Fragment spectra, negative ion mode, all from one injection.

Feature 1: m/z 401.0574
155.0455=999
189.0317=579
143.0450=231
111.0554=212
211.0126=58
The ion is C12H18N4NaO6S2-. Another ion of the same compound would help confirm this. Estimated probability 0.90. tR 3.8 min.
Assigned peaks: 155.0455: C6H7N2O3-

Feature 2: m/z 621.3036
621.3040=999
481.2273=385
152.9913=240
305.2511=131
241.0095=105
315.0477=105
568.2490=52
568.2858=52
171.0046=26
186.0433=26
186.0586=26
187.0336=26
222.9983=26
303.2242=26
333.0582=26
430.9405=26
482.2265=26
[M-H]- of LPI 20:3, C29H51O12P (rule-based lipid annotation). tR 3.9 min.
Assigned peaks: 621.3040: C29H50O12P- precursor; 305.2511: C20H33O2-; 241.0095: C6H10O8P-; 171.0046: C3H8O6P-

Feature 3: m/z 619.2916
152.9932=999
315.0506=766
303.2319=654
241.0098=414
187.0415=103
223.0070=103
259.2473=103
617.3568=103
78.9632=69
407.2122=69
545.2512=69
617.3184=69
lysophosphatidylinositol; LPI 20:4; C29H49O12P; [M-H]-. tR 3.9 min.
Assigned peaks: 545.2512: C26H42O10P- (C3H6O2 lost); 303.2319: C20H31O2-; 241.0098: C6H10O8P-; 223.0070: C6H7O9-; 187.0415: C11H7O3-

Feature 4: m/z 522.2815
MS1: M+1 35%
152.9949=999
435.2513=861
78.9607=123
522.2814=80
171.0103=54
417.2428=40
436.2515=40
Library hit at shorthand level: LPS 18:1 | C24H46NO9P | [M-H]-. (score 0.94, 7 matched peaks). tR 3.9 min.
Assigned peaks: 522.2814: C24H45NO9P- precursor; 435.2513: C21H40O7P- (C3H5NO2 lost); 417.2428: C21H38O6P- (C3H7NO3 lost); 152.9949: C3H6O5P-

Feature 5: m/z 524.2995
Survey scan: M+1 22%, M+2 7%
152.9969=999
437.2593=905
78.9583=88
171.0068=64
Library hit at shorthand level: LPS 18:0 | C24H48NO9P | [M-H]-. tR 3.9 min.
Assigned peaks: 152.9969: C3H6O5P-; 78.9583: O3P-

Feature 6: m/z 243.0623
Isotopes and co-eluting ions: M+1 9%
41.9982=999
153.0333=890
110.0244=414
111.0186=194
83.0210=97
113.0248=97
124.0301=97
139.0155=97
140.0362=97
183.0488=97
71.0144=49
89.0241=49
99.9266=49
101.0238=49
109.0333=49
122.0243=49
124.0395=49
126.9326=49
[M-H]- of Pseudouridine (C9H12N2O6); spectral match. OCC1OC(c2cnc(O)nc2O)C(O)C1O. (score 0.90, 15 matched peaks). tR 3.9 min.
Assigned peaks: 140.0362: C6H6NO3- (C3H5NO3 lost); 139.0155: C5H3N2O3- (C4H8O3 lost); 122.0243: C6H4NO2- (C3H7NO4 lost); 113.0248: C5H5O3- (C4H6N2O3 lost); 111.0186: C4H3N2O2- (piece *c1cnc(O)nc1O); 110.0244: C5H4NO2- (C4H7NO4 lost); 101.0238: C4H5O3- (C5H6N2O3 lost); 71.0144: C3H3O2- (C6H8N2O4 lost); 41.9982: CNO-

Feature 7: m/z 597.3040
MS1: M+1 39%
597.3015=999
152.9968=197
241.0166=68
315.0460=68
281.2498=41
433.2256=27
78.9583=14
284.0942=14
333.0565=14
The ion is C27H50O12P-. Estimated probability 1.00. tR 3.9 min.
Assigned peaks: 597.3015: C27H50O12P- precursor; 333.0565: C9H18O11P-; 281.2498: C18H33O2-; 152.9968: C3H6O5P-; 78.9583: O3P-

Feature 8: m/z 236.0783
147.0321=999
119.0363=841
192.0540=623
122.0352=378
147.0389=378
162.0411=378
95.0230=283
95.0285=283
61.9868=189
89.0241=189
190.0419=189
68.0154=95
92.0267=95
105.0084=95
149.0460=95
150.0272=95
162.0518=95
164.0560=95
The ion is C9H10N5O3-. Estimated probability 0.91. tR 3.9 min.
Assigned peaks: 164.0560: C6H6N5O- (C3H4O2 lost); 162.0411: C6H4N5O- (C3H6O2 lost); 122.0352: C5H4N3O- (C4H6N2O2 lost); 119.0363: C5H3N4- (C4H7NO3 lost); 89.0241: C3H5O3- (C6H5N5 lost); 68.0154: C3H2NO- (C6H8N4O2 lost)

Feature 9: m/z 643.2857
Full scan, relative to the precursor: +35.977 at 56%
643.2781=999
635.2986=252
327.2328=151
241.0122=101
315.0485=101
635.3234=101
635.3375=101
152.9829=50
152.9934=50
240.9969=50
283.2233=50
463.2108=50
lysophosphatidylinositol; LPI 22:6; C31H49O12P; [M-H]-. tR 3.9 min.

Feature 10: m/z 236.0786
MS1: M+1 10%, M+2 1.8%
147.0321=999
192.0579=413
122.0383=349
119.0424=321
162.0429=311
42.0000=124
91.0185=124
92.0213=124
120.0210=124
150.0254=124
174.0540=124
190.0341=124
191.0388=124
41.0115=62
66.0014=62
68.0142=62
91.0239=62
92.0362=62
The ion is C9H10N5O3-. Likely class: Pteridines and derivatives. Estimated probability 0.98. tR 4.0 min.
Assigned peaks: 162.0429: C6H4N5O- (C3H6O2 lost); 92.0362: C2H6NO3- (C7H4N4 lost); 68.0142: C3H2NO- (C6H8N4O2 lost); 42.0000: CNO- (C8H10N4O2 lost)

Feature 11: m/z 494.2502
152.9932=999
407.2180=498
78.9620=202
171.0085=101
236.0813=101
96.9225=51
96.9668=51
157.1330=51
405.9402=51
LPS 16:1, C22H42NO9P, [M-H]- (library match). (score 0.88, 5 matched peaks). tR 4.0 min.
Assigned peaks: 407.2180: C19H36O7P- (C3H5NO2 lost)

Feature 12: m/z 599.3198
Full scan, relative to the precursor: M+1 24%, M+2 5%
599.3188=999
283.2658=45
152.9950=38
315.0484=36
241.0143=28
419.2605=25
lysophosphatidylinositol; LPI 18:0; C27H53O12P; [M-H]-. tR 4.0 min.
Assigned peaks: 599.3188: C27H52O12P- precursor; 283.2658: C18H35O2-; 152.9950: C3H6O5P-

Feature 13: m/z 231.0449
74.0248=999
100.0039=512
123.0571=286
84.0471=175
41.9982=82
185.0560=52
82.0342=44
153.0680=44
C8H11N2O4S-; most likely C8H12N2O4S as [M-H]-. No structure assigned. Estimated probability 0.96. tR 4.0 min.
Assigned peaks: 185.0560: C7H9N2O4- (CH2S lost); 153.0680: C7H9N2O2- (CH2O2S lost); 123.0571: C6H7N2O- (C2H4O3S lost); 100.0039: C3H2NO3- (C5H9NOS lost); 84.0471: C4H6NO- (C4H5NO3S lost); 74.0248: C2H4NO2- (C6H7NO2S lost); 41.9982: CNO- (C7H11NO3S lost)

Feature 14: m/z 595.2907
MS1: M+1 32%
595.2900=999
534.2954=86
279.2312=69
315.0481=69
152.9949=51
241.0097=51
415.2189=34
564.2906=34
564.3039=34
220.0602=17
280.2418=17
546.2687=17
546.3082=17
[M-H]- of LPI 18:2, C27H49O12P (rule-based lipid annotation). tR 4.0 min.
Assigned peaks: 595.2900: C27H48O12P- precursor; 279.2312: C18H31O2-; 241.0097: C6H10O8P-; 152.9949: C3H6O5P-

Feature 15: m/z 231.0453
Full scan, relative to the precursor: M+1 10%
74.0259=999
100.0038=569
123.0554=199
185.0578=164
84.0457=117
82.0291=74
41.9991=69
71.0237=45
C8H11N2O4S-; most likely C8H12N2O4S as [M-H]-. No structure assigned. Estimated probability 0.95. tR 4.0 min.
Assigned peaks: 185.0578: C7H9N2O4- (CH2S lost); 123.0554: C6H7N2O- (C2H4O3S lost); 100.0038: C3H2NO3- (C5H9NOS lost); 84.0457: C4H6NO- (C4H5NO3S lost); 82.0291: C4H4NO- (C4H7NO3S lost); 74.0259: C2H4NO2- (C6H7NO2S lost); 71.0237: C2H3N2O- (C6H8O3S lost); 41.9991: CNO- (C7H11NO3S lost)

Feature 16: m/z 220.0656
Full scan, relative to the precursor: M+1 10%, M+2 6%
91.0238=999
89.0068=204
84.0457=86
C8H14NO4S-; most likely C8H15NO4S as [M-H]-. No structure assigned. Likely class: Carboxylic acids and derivatives. Estimated probability 1.00. tR 4.0 min.
Assigned peaks: 91.0238: C3H7OS- (C5H7NO3 lost); 89.0068: C3H5OS- (C5H9NO3 lost); 84.0457: C4H6NO- (C4H8O3S lost)
Structure candidates for C8H15NO4S [M-H]-, most likely first: N-Acetyl-S- (3-hydroxypropyl)-cysteine, CC(=O)NC(CSCCCO)C(=O)O: 0.45; N-Acetyl-S-(2-hydroxypropyl)-cysteine, CC(=O)NC(CSCC(C)O)C(=O)O: 0.19; something else: 0.36

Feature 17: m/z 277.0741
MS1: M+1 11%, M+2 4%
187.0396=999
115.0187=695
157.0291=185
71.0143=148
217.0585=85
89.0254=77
Not annotated. tR 4.1 min.

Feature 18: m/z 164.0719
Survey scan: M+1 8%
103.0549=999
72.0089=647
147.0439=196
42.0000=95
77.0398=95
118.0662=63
The ion is C9H10NO2-. Likely class: Carboxylic acids and derivatives. Estimated probability 1.00. tR 4.1 min.
Assigned peaks: 147.0439: C9H7O2- (NH3 lost); 118.0662: C8H8N- (CH2O2 lost); 103.0549: C8H7- (CH3NO2 lost); 77.0398: C6H5- (C3H5NO2 lost); 72.0089: C2H2NO2- (C7H8 lost); 42.0000: CNO- (C8H10O lost)

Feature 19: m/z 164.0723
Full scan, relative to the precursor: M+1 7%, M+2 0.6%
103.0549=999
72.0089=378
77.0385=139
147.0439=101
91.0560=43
The ion is C9H10NO2-. Estimated probability 1.00. tR 4.1 min.
Assigned peaks: 147.0439: C9H7O2- (NH3 lost); 103.0549: C8H7- (CH3NO2 lost); 91.0560: C7H7- (C2H3NO2 lost); 77.0385: C6H5- (C3H5NO2 lost); 72.0089: C2H2NO2- (C7H8 lost)

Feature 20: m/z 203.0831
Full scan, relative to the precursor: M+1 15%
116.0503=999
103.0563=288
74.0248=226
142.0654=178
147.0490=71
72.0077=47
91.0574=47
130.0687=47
[M-H]-, C11H12N2O2, NC(Cc1c[nH]c2ccccc12)C(=O)O, Tryptophan [level 2]. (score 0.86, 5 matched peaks). tR 4.1 min.
Assigned peaks: 142.0654: C10H8N- (CH3NO2 lost); 116.0503: C8H6N- (piece *c1c[nH]c2ccccc12); 74.0248: C2H4NO2- glycinate; 72.0077: C2H2NO2- (C9H9N lost)

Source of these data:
Sample origin: Homo sapiens
Instrument: ABI Sciex 6600 TripleTOF
Genotype: circLARP2 knockout
Strain: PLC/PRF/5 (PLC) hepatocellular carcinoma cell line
Material: Cultured cells
Sample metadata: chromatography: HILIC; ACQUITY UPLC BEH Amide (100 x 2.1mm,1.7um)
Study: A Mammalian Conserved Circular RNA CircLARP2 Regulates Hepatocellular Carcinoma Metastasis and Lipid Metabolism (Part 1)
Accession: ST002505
